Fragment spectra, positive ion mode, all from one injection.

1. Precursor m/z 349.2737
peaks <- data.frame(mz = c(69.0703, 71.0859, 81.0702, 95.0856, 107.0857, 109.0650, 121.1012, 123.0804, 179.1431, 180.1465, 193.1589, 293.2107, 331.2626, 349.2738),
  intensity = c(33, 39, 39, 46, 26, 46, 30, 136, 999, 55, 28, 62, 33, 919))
Ion formula C22H37O3+; adduct and structure open. (p = 1.00). Retention 420 s.
Annotated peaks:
  95.0856 C7H11+
  109.0650 C7H9O+
  123.0804 C8H11O+
  179.1431 C12H19O+
  293.2107 C18H29O3+
  349.2738 C22H37O3+ (precursor)

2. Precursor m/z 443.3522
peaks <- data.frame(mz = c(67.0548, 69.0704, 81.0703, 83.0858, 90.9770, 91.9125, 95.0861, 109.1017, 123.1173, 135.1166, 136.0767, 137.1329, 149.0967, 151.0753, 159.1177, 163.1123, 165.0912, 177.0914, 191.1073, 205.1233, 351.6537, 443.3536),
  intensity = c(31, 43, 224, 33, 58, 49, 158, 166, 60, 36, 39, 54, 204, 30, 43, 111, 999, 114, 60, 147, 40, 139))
Ion formula C29H47O3+; adduct and structure open. Likely class: Prenol lipids. (p = 1.00). Retention 426 s.
Structure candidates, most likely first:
  13'-carboxy-alpha-tocopherol, Cc1c(C)c2c(c(C)c1O)CCC(C)(CCCC(C)CCCC(C)CCCC(C)C(=O)O)O2 as [M+H-H2O]+, p=0.09
  CC(C=O)=CCCC(C)CCCC(C)CCCC1(C)CCc2c(C)c(O)c(C)c(C)c2O1 as [M+H]+ (in silico), p=0.03
  other, p=0.88
Annotated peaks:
  69.0704 C5H9+
  81.0703 C6H9+
  95.0861 C7H11+
  109.1017 C8H13+
  123.1173 C9H15+
  137.1329 C10H17+
  149.0967 C10H13O+
  159.1177 C12H15+
  163.1123 C11H15O+
  165.0912 C10H13O2+
  177.0914 C11H13O2+
  191.1073 C12H15O2+
  205.1233 C13H17O2+
  443.3536 C29H47O3+ (precursor)

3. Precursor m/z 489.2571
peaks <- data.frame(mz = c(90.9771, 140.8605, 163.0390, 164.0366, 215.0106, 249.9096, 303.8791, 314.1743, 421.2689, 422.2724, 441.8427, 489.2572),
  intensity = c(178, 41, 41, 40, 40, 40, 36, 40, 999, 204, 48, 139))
Unassigned. Retention 405 s.

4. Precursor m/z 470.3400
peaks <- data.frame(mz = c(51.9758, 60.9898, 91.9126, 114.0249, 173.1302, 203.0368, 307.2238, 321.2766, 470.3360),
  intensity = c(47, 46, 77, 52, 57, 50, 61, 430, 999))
Unassigned. Retention 449 s.

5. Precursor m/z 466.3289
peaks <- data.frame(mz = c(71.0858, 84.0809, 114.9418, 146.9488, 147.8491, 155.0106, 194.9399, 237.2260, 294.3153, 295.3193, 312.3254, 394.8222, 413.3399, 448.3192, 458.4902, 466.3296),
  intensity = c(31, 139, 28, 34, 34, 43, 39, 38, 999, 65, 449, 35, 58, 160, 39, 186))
Ion C23H49NO6P+, likely [M+H]+ of C23H48NO6P; structure open. (p = 0.94). Retention 420 s.
Structure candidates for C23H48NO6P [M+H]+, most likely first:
  CCCCCCCCC=CCCCCCCCCNCCOP(=O)(O)OCC(O)CO (in silico), p=0.09
  other, p=0.91
Annotated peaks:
  84.0809 C5H10N+
  155.0106 C3H8O5P+
  294.3153 C20H40N+
  312.3254 C20H42NO+
  448.3192 C23H47NO5P+
  466.3296 C23H49NO6P+ (precursor)

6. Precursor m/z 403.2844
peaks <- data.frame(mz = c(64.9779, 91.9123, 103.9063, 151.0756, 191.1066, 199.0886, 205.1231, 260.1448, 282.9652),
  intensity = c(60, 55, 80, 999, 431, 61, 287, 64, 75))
Ion formula C25H39O4+; adduct and structure open. (p = 1.00). Retention 427 s.
Annotated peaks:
  151.0756 C9H11O2+
  191.1066 C12H15O2+
  205.1231 C13H17O2+

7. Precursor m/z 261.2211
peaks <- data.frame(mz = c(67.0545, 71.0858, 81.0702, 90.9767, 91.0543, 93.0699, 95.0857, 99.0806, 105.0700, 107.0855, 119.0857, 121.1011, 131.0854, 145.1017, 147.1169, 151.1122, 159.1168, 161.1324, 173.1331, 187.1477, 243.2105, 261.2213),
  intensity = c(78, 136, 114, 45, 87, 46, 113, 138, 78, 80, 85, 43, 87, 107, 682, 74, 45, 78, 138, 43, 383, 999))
Ion formula C18H29O+; adduct and structure open. (p = 1.00). Retention 402 s.
Annotated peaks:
  67.0545 C5H7+
  71.0858 C5H11+
  81.0702 C6H9+
  91.0543 C7H7+
  93.0699 C7H9+
  95.0857 C7H11+
  99.0806 C6H11O+
  105.0700 C8H9+
  107.0855 C8H11+
  119.0857 C9H11+
  121.1011 C9H13+
  131.0854 C10H11+
  145.1017 C11H13+
  147.1169 C11H15+
  151.1122 C10H15O+
  159.1168 C12H15+
  161.1324 C12H17+
  173.1331 C13H17+
  187.1477 C14H19+
  243.2105 C18H27+
  261.2213 C18H29O+ (precursor)

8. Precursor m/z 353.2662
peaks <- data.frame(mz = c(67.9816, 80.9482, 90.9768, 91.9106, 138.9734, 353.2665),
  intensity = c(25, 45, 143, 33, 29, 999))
No confident match or formula. Retention 415 s.

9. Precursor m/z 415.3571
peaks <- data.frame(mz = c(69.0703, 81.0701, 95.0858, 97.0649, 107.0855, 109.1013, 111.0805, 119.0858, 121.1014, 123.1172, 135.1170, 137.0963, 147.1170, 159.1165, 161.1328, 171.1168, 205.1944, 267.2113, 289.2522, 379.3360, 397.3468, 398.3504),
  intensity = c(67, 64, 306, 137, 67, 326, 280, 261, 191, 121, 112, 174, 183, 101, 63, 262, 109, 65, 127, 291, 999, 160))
Ion C28H47O2+, likely [M+H]+ of C28H46O2; structure open. (p = 0.88). Retention 440 s.
Annotated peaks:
  69.0703 C5H9+
  81.0701 C6H9+
  95.0858 C7H11+
  97.0649 C6H9O+
  107.0855 C8H11+
  109.1013 C8H13+
  111.0805 C7H11O+
  119.0858 C9H11+
  121.1014 C9H13+
  123.1172 C9H15+
  135.1170 C10H15+
  137.0963 C9H13O+
  147.1170 C11H15+
  159.1165 C12H15+
  161.1328 C12H17+
  171.1168 C13H15+
  205.1944 C15H25+
  289.2522 C20H33O+
  379.3360 C28H43+
  397.3468 C28H45O+

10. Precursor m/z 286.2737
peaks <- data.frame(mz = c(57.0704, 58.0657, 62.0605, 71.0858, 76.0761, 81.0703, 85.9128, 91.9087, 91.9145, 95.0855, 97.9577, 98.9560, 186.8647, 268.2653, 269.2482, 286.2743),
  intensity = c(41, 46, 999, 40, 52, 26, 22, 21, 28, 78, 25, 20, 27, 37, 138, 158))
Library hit: Pentadecanoyl Ethanolamide; C17H35NO2; [M+H]+; CCCCCCCCCCCCCCC(=O)NCCO. Shorthand NAE 15:0. The spectrum does not place double bonds or branches. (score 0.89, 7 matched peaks). Retention 405 s.
Annotated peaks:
  57.0704 C4H9+
  62.0605 C2H8NO+
  71.0858 C5H11+
  81.0703 C6H9+
  95.0855 C7H11+
  269.2482 C17H33O2+
  286.2743 C17H36NO2+ (precursor)

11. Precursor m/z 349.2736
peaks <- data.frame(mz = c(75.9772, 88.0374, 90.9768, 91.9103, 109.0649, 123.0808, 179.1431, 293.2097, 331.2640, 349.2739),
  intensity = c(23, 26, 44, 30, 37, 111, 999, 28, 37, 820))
Ion formula C22H37O3+; adduct and structure open. (p = 1.00). Retention 477 s.
Annotated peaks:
  123.0808 C8H11O+
  179.1431 C12H19O+
  349.2739 C22H37O3+ (precursor)

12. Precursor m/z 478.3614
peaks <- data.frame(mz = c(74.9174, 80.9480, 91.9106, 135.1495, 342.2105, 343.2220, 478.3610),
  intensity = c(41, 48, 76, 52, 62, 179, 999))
Not annotated. Retention 401 s.

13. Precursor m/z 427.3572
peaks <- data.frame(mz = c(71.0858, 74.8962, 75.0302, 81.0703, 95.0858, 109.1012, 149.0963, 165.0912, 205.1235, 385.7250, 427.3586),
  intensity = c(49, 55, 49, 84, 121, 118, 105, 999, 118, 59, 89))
Ion formula C29H47O2+; adduct and structure open. (p = 1.00). Retention 425 s.
Structure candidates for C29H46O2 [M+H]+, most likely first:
  CC(C)=CCCC(C)=CCCC(C)CCCC1(C)CCc2c(C)c(O)c(C)c(C)c2O1, p=0.37
  CC(C)=CCCC(C)=CCCC(C)=CCCC(C)CCc1c(C)c(O)c(C)c(C)c1O, p=0.06
  other, p=0.57
Annotated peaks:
  71.0858 C5H11+
  81.0703 C6H9+
  95.0858 C7H11+
  109.1012 C8H13+
  149.0963 C10H13O+
  165.0912 C10H13O2+
  427.3586 C29H47O2+ (precursor)

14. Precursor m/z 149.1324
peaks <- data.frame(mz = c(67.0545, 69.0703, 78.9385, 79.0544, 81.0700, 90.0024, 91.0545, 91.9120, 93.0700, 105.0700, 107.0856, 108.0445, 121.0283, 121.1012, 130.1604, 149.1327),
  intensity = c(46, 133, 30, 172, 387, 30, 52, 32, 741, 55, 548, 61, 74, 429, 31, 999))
Ion formula C11H17+; adduct and structure open. (p = 1.00). Retention 419 s.
Annotated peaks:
  67.0545 C5H7+
  69.0703 C5H9+
  79.0544 C6H7+
  81.0700 C6H9+
  91.0545 C7H7+
  93.0700 C7H9+
  105.0700 C8H9+
  107.0856 C8H11+
  121.1012 C9H13+
  149.1327 C11H17+ (precursor)

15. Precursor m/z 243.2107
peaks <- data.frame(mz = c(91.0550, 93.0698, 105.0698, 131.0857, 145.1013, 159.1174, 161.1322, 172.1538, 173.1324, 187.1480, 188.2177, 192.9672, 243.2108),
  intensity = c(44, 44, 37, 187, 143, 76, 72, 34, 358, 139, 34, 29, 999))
Ion formula C18H27+; adduct and structure open. (p = 1.00). Retention 402 s.
Annotated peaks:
  91.0550 C7H7+
  93.0698 C7H9+
  105.0698 C8H9+
  131.0857 C10H11+
  145.1013 C11H13+
  159.1174 C12H15+
  161.1322 C12H17+
  173.1324 C13H17+
  187.1480 C14H19+
  243.2108 C18H27+ (precursor)

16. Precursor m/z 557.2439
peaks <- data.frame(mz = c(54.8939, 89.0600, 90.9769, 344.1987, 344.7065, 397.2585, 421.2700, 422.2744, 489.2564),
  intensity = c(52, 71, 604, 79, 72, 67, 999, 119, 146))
Unassigned. Retention 405 s.

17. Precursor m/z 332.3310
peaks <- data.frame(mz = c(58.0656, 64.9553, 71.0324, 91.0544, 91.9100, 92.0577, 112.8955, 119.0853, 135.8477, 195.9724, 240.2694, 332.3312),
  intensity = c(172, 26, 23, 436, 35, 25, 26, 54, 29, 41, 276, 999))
Benzyl-dimethyl-tetradecylammonium, CCCCCCCCCCCCCC[N+](C)(C)Cc1ccccc1 or a close isomer (C23H42N, [M]+). (p = 0.94). Retention 425 s.
Structure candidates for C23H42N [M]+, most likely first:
  Benzyl-dimethyl-tetradecylammonium, CCCCCCCCCCCCCC[N+](C)(C)Cc1ccccc1, p=0.94
  other, p=0.06
Annotated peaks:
  58.0656 C3H8N+
  91.0544 C7H7+
  119.0853 C9H11+
  240.2694 C16H34N+
  332.3312 C23H42N+ (precursor)

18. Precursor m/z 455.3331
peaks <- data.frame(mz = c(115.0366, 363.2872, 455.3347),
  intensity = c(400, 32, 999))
Ion C24H48NaO6+, likely [M+Na]+ of C24H48O6; structure open. (p = 1.00). Retention 419 s.
Annotated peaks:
  115.0366 C3H8NaO3+
  363.2872 C21H40NaO3+
  455.3347 C24H48NaO6+ (precursor)

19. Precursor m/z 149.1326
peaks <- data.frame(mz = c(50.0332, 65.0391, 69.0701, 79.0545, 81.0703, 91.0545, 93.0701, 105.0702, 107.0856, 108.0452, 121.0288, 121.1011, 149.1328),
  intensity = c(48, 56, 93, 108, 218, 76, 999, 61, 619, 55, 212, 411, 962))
Ion formula C11H17+; adduct and structure open. (p = 1.00). Retention 451 s.
Annotated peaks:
  65.0391 C5H5+
  69.0701 C5H9+
  79.0545 C6H7+
  81.0703 C6H9+
  91.0545 C7H7+
  93.0701 C7H9+
  105.0702 C8H9+
  107.0856 C8H11+
  121.1011 C9H13+
  149.1328 C11H17+ (precursor)

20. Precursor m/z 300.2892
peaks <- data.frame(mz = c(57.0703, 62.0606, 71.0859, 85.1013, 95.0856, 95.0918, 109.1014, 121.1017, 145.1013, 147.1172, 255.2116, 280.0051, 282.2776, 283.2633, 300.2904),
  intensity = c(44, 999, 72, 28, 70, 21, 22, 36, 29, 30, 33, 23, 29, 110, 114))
Neutral formula C18H37NO2 ([M+H]+); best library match Palmitoylethanolamide, SMILES CCCCCCCCCCCCCCCC(=O)NCCO. Lipid shorthand: NAE 16:0. The spectrum does not place double bonds or branches. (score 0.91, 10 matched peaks). Retention 434 s.
Annotated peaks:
  57.0703 C4H9+
  62.0606 C2H8NO+
  71.0859 C5H11+
  85.1013 C6H13+
  95.0856 C7H11+
  109.1014 C8H13+
  283.2633 C18H35O2+
  300.2904 C18H38NO2+ (precursor)

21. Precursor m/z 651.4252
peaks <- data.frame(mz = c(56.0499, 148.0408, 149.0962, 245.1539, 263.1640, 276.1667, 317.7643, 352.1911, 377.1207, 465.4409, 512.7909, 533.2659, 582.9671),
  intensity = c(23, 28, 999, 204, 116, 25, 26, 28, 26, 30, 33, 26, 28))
Unknown. Retention 410 s.

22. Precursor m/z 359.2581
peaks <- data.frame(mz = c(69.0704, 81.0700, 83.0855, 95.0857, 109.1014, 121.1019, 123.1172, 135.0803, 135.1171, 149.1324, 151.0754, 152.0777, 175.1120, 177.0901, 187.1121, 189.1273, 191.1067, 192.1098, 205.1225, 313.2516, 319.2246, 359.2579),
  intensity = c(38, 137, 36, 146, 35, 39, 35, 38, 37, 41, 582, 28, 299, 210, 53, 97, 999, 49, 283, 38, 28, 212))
Ion formula C23H35O3+; adduct and structure open. (p = 1.00). Retention 409 s.
Annotated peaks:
  81.0700 C6H9+
  95.0857 C7H11+
  149.1324 C11H17+
  151.0754 C9H11O2+
  175.1120 C12H15O+
  187.1121 C13H15O+
  189.1273 C13H17O+
  191.1067 C12H15O2+
  205.1225 C13H17O2+
  359.2579 C23H35O3+ (precursor)

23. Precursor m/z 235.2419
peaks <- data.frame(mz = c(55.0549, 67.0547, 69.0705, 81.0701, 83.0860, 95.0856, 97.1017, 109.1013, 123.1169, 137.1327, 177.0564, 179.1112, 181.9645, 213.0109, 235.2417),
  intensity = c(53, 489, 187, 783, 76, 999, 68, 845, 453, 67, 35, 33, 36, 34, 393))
Ion formula C17H31+; adduct and structure open. (p = 1.00). Retention 430 s.
Structure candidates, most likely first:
  heptadeca-8,10-dien-7-ol, CCCCCCC=CC=CC(O)CCCCCC as [M+H-H2O]+, p=0.14
  heptadeca-9,11-dien-8-ol, CCCCCC=CC=CC(O)CCCCCCC as [M+H-H2O]+, p=0.14
  heptadeca-7,9-dien-6-ol, CCCCCCCC=CC=CC(O)CCCCC as [M+H-H2O]+, p=0.13
  3Z,6Z,9Z-Heptadecatriene, CCC=CCC=CCC=CCCCCCCC as [M+H]+, p=0.08
  other, p=0.51
Annotated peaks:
  55.0549 C4H7+
  67.0547 C5H7+
  69.0705 C5H9+
  81.0701 C6H9+
  83.0860 C6H11+
  95.0856 C7H11+
  97.1017 C7H13+
  109.1013 C8H13+
  123.1169 C9H15+
  137.1327 C10H17+
  235.2417 C17H31+ (precursor)

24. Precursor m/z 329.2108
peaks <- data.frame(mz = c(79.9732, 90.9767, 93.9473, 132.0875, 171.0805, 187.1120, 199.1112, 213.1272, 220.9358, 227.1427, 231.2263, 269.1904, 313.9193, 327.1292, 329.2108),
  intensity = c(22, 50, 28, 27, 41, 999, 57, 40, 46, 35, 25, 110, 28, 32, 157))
Ion C21H29O3+, likely [M+H]+ of C21H28O3; structure open. (p = 0.97). Retention 423 s.
Structure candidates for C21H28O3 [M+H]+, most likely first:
  methyl 7-oxodehydroabietate, COC(=O)C1(C)CCCC2(C)c3ccc(C(C)C)cc3C(=O)CC12, p=0.49
  COC(=O)C1(C)CCCC2(C)c3cc(O)c(C(C)C)cc3C=CC12, p=0.14
  C=C(C)c1cc(O)cc2c1CCC1C(C)(C(=O)OC)CCCC21C, p=0.06
  other, p=0.31
Annotated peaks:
  171.0805 C12H11O+
  187.1120 C13H15O+
  199.1112 C14H15O+
  213.1272 C15H17O+
  269.1904 C19H25O+
  329.2108 C21H29O3+ (precursor)

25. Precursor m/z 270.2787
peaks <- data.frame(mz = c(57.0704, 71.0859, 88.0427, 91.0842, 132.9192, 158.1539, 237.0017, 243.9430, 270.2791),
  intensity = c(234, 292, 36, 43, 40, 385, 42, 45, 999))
Ion C17H36NO+, likely [M+H]+ of C17H35NO; structure open. (p = 0.96). Retention 471 s.
Structure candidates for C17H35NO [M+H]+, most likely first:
  N,N-bis(2-ethylhexyl)formamide, CCCCC(CC)CN(C=O)CC(CC)CCCC, p=0.28
  N,N-dioctylformamide, CCCCCCCCN(C=O)CCCCCCCC, p=0.06
  N-octylnonanamide, CCCCCCCCNC(=O)CCCCCCCC, p=0.04
  other, p=0.62
Annotated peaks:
  57.0704 C4H9+
  71.0859 C5H11+
  158.1539 C9H20NO+
  270.2791 C17H36NO+ (precursor)

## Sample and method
Source: Rattus norvegicus
MS platform: Q Exactive
Study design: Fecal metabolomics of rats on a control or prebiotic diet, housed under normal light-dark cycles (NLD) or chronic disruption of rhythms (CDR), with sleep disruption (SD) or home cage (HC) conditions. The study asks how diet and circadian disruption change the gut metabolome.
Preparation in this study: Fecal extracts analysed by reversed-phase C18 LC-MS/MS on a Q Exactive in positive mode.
Setting: chronic disruption of rhythms
Material: feces
Treatment: prebiotic diet
Study: ONR Primary - Rat - fecal
Accession: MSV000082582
